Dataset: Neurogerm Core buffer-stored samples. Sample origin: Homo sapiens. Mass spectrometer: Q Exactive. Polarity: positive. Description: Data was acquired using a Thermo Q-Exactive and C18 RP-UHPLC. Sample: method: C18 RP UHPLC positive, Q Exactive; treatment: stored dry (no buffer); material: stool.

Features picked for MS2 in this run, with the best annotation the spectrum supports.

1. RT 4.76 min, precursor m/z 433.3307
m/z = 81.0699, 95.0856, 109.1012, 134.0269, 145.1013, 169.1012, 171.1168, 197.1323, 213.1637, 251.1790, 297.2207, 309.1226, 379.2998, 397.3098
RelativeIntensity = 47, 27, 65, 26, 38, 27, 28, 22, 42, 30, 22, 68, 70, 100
annotation = C6H9+, C7H11+, C8H13+, -, C11H13+, C13H13+, C13H15+, C15H17+, C16H21+, -, -, -, C27H39O+ (loss of 3 H2O), C27H41O2+ (loss of 2 H2O)
Interpretation: Composition C27H45O4+; not identified further. Class: Steroids and steroid derivatives. (p = 1.00)

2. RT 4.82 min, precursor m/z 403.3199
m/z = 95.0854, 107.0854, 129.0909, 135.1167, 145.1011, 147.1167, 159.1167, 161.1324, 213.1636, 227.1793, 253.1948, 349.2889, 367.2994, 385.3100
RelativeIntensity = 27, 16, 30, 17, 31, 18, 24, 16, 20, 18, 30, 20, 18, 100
annotation = C7H11+, C8H11+, C7H13O2+, C10H15+, C11H13+, C11H15+, C12H15+, C12H17+, C16H21+, C17H23+, -, C26H37+ (loss of 3 H2O), C26H39O+ (loss of 2 H2O), C26H41O2+ (loss of H2O)
Interpretation: Composition C26H43O3+; not identified further. Class: Steroids and steroid derivatives. (p = 1.00)

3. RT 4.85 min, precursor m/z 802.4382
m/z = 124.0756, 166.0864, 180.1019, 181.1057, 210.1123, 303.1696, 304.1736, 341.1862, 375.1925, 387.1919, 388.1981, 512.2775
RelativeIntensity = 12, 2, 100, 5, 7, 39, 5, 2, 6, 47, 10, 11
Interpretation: No annotation.

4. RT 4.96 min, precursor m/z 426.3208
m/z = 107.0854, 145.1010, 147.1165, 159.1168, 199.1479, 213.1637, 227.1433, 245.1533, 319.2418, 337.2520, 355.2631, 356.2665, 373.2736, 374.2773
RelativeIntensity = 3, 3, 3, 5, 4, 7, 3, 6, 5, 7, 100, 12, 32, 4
annotation = C8H11+, C11H13+, C11H15+, C12H15+, C15H19+, C16H21+, C16H19O+, -, -, C24H33O+ (loss of H11NO4), C24H35O2+ (loss of H9NO3), -, C24H37O3+ (loss of 2 H2O + NH3), -
Interpretation: [M+NH4]+, C24H40O5, C1CC(O)CC2CC(O)C3C(CC(O)C4(C)C(C(C)CCC(=O)O)CCC34)C12C, cholic acid [level 2]. Belongs to Lipids and lipid-like molecules > Steroids and steroid derivatives.

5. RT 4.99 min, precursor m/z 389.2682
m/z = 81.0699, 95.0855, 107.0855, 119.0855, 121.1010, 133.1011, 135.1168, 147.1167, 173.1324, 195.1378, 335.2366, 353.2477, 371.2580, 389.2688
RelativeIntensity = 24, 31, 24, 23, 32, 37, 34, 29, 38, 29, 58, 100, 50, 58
annotation = C6H9+, C7H11+, C8H11+, C9H11+, C9H13+, C10H13+, C10H15+, C11H15+, C13H17+, C12H19O2+, C24H31O+ (loss of 3 H2O), C24H33O2+ (loss of 2 H2O), C24H35O3+ (loss of H2O), precursor
Interpretation: Composition C24H37O4+; not identified further. Class: Steroids and steroid derivatives. (p = 1.00)

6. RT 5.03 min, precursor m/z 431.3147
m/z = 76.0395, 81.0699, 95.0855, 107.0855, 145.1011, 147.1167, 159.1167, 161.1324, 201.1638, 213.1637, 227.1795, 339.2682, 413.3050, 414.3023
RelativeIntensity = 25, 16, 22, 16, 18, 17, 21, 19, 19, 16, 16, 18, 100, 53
annotation = -, C6H9+, C7H11+, C8H11+, C11H13+, C11H15+, C12H15+, C12H17+, C15H21+, C16H21+, C17H23+, C24H35O+ (loss of C3H8O3), C27H41O3+ (loss of H2O), -
Interpretation: Composition C27H43O4+; not identified further. Class: Steroids and steroid derivatives. (p = 1.00)

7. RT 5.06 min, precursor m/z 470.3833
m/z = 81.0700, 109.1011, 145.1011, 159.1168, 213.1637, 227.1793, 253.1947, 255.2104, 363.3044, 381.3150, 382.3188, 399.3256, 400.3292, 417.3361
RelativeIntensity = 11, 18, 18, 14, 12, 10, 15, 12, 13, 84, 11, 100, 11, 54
annotation = C6H9+, C8H13+, C11H13+, C12H15+, C16H21+, C17H23+, C19H25+, C19H27+, -, C27H41O+ (loss of H11NO4), -, C27H43O2+ (loss of H9NO3), -, C27H45O3+ (loss of 2 H2O + NH3)
Interpretation: Likely formula C27H48O5 ([M+NH4]+, ion C27H52NO5+). Class: Steroids and steroid derivatives. (p = 0.99).
Structure candidates for C27H48O5 [M+NH4]+, most likely first: 0.14 5beta-Bufol, CC(CCCC(C)(O)CO)C1CCC2C3C(O)CC4CC(O)CCC4(C)C3CC(O)C12C; 0.08 5b-Cholestane-3a,7a,12a,24,25-pentol, CC(CCC(O)C(C)(C)O)C1CCC2C3C(O)CC4CC(O)CCC4(C)C3CC(O)C12C; 0.05 5b-Cholestane-3a,7a,12a,23R,25-pentol, CC(CC(O)CC(C)(C)O)C1CCC2C3C(O)CC4CC(O)CCC4(C)C3CC(O)C12C; 0.04 5beta-cholestane-3alpha,7alpha,12alpha,24,26-pentol, CC(CO)C(O)CCC(C)C1CCC2C3C(O)CC4CC(O)CCC4(C)C3CC(O)C12C; 0.69 other

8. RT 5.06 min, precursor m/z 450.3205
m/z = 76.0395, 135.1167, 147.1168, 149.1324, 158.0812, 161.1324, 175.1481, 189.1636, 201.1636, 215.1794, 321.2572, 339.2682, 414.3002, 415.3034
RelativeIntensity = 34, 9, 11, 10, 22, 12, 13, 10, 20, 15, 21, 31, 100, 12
annotation = C2H6NO2+, C10H15+, C11H15+, C11H17+, C7H12NO3+, C12H17+, C13H19+, C14H21+, C15H21+, C16H23+, C24H33+, C24H35O+, C26H40NO3+ (loss of 2 H2O), -
Interpretation: [M+H]+ of Glycoursodeoxycholic acid (C26H43NO5); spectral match. C12CC(O)CCC1(C)C1CCC3(C)C(C(C)CCC(=O)NCC(=O)O)CCC3C1C(O)C2 Ambiguous: glycodeoxycholic acid (CC(CCC(=O)NCC(=O)O)C1CCC2C3CCC4CC(O)CCC4(C)C3CC(O)C12C) fits too. Class: Lipids and lipid-like molecules / Steroids and steroid derivatives.

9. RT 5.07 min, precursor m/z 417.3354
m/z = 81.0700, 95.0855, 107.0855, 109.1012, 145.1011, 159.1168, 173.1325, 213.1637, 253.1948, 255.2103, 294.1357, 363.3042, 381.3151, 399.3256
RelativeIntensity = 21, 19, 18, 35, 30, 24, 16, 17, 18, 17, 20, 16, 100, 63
annotation = C6H9+, C7H11+, C8H11+, C8H13+, C11H13+, C12H15+, C13H17+, C16H21+, -, C19H27+, -, C27H39+ (loss of 3 H2O), C27H41O+ (loss of 2 H2O), C27H43O2+ (loss of H2O)
Interpretation: Composition C27H45O3+; not identified further. (p = 1.00)

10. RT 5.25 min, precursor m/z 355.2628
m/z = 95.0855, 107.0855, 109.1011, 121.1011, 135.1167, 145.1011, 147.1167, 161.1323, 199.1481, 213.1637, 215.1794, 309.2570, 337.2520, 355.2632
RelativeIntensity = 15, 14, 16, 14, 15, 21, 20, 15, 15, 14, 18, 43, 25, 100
annotation = C7H11+, C8H11+, C8H13+, C9H13+, C10H15+, C11H13+, C11H15+, C12H17+, C15H19+, C16H21+, C16H23+, C23H33+ (loss of CH2O2), C24H33O+ (loss of H2O), precursor
Interpretation: Composition C24H35O2+; not identified further. Possibly formed in the source. (p = 1.00)

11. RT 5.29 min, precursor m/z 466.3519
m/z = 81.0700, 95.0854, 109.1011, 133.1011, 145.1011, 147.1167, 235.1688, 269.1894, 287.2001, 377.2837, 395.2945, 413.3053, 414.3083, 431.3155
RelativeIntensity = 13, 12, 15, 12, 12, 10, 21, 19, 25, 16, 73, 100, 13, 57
annotation = C6H9+, C7H11+, C8H13+, C10H13+, C11H13+, C11H15+, C15H23O2+, -, -, C27H37O+ (loss of H11NO4), C27H39O2+ (loss of H9NO3), C27H41O3+ (loss of 2 H2O + NH3), -, C27H43O4+ (loss of H2O + NH3)
Interpretation: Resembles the [M+NH4]+ spectrum of trihydroxycholestanoic acid (CC(CCCC(C)C1CCC2C3C(O)CC4CC(O)CCC4(C)C3CC(O)C12C)C(=O)O, m/z 468.3684); the precursor differs by -H2. 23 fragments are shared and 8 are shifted. Formula C27H44O5, [M+NH4]+. The scaffold is a hypothesis.

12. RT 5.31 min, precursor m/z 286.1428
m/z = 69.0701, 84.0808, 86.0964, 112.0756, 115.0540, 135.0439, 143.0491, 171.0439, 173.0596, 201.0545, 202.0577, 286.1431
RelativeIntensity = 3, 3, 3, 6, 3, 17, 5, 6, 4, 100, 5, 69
annotation = -, C5H10N+ tetrahydropyridinium (piperidine type), C5H12N+ (piece *N1CCCCC1), C6H10NO+ (piece *C(=O)N1CCCCC1), C9H7+, C8H7O2+, C10H7O+, C11H7O2+, C11H9O2+ (piece *C=CC=Cc1ccc2c(c1)OCO2), C12H9O3+ (piece *C(=O)C=CC=Cc1ccc2c(c1)OCO2), -, precursor
Interpretation: Neutral formula C17H19NO3 ([M+H]+); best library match Piperine, SMILES O=C(C=CC=Cc1ccc2c(c1)OCO2)N1CCCCC1. (Alkaloids and derivatives)

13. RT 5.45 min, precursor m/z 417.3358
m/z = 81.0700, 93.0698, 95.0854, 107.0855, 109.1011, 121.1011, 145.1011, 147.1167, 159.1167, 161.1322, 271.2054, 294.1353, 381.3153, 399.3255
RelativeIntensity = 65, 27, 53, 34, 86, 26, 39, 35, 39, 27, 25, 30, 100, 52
annotation = C6H9+, C7H9+, C7H11+, C8H11+, C8H13+, C9H13+, C11H13+, C11H15+, C12H15+, C12H17+, C19H27O+, -, C27H41O+ (loss of 2 H2O), C27H43O2+ (loss of H2O)
Interpretation: Composition C27H45O3+; not identified further. Class: Steroids and steroid derivatives. (p = 1.00)

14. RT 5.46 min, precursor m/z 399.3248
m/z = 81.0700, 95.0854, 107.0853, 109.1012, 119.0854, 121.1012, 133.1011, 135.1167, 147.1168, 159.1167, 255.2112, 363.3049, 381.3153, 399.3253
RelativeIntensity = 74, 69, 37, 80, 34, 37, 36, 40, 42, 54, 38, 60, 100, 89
annotation = C6H9+, C7H11+, C8H11+, C8H13+, C9H11+, C9H13+, C10H13+, C10H15+, C11H15+, C12H15+, C19H27+, C27H39+ (loss of 2 H2O), C27H41O+ (loss of H2O), precursor
Interpretation: Composition C27H43O2+; not identified further. Class: Steroids and steroid derivatives. (p = 1.00) Co-elutes with 13, which gives this ion as a fragment: possibly formed in the source.

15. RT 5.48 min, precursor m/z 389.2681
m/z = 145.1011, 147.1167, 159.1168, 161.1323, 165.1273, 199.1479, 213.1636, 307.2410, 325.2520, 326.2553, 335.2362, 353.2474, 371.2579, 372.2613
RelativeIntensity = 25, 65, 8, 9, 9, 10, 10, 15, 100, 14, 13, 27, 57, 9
annotation = C11H13+, C11H15+, C12H15+, C12H17+, C11H17O+, C15H19+, C16H21+, C23H31+ (loss of CH6O4), C23H33O+ (loss of CH2O2 + H2O), -, C24H31O+ (loss of 3 H2O), C24H33O2+ (loss of 2 H2O), C24H35O3+ (loss of H2O), -
Interpretation: Composition C24H37O4+; not identified further. Class: Steroids and steroid derivatives. (p = 1.00)

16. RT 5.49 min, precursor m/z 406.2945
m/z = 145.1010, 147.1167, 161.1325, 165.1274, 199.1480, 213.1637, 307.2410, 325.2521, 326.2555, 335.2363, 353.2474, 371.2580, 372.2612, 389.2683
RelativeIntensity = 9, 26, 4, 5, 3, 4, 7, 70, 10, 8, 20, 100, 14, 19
annotation = C11H13+, C11H15+, -, C11H17O+, -, -, C23H31+ (loss of CH9NO4), C23H33O+ (loss of CH7NO3), -, C24H31O+ (loss of H9NO3), C24H33O2+ (loss of 2 H2O + NH3), C24H35O3+ (loss of H2O + NH3), -, C24H37O4+ (loss of NH3)
Interpretation: Composition C24H40NO4+; not identified further. Class: Steroids and steroid derivatives. (p = 1.00)

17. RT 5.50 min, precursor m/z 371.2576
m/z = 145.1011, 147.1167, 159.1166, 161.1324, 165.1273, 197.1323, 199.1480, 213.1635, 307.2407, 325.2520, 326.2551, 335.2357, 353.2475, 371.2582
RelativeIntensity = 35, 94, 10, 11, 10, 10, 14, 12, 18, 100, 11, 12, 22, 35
annotation = C11H13+, C11H15+, C12H15+, C12H17+, C11H17O+, C15H17+, C15H19+, C16H21+, C23H31+ (loss of CH2O2 + H2O), C23H33O+ (loss of CH2O2), -, C24H31O+ (loss of 2 H2O), C24H33O2+ (loss of H2O), precursor
Interpretation: Composition C24H35O3+; not identified further. Class: Steroids and steroid derivatives. (p = 1.00)

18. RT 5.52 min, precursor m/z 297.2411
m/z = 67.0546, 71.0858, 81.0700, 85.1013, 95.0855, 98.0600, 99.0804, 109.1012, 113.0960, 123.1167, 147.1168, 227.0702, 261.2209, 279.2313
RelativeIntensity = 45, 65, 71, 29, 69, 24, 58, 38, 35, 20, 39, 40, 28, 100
annotation = C5H7+, C5H11+, C6H9+, C6H13+, C7H11+, -, C6H11O+, C8H13+, C7H13O+, C9H15+, C11H15+, -, C18H29O+ (loss of 2 H2O), C18H31O2+ (loss of H2O)
Interpretation: Composition C18H33O3+; not identified further. (p = 1.00)

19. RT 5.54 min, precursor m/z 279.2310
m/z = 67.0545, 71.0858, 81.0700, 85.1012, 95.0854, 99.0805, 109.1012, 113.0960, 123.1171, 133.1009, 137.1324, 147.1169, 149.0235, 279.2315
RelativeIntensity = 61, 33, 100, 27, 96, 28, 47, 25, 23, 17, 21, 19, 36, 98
annotation = C5H7+, C5H11+, C6H9+, C6H13+, C7H11+, C6H11O+, C8H13+, C7H13O+, C9H15+, C10H13+, C10H17+, C11H15+, -, precursor
Interpretation: Composition C18H31O2+; not identified further. Class: Fatty Acyls. (p = 1.00)

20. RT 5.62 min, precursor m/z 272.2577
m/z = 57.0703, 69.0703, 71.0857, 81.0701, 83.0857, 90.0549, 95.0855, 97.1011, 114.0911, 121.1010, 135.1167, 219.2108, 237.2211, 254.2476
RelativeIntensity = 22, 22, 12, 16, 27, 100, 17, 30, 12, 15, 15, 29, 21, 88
annotation = C4H9+, C5H9+, C5H11+, C6H9+, C6H11+, -, C7H11+, C7H13+, -, C9H13+, C10H15+, C16H27+ (loss of 2 H2O + NH3), C16H29O+ (loss of H2O + NH3), C16H32NO+ (loss of H2O)
Interpretation: Composition C16H34NO2+; not identified further. (p = 1.00)
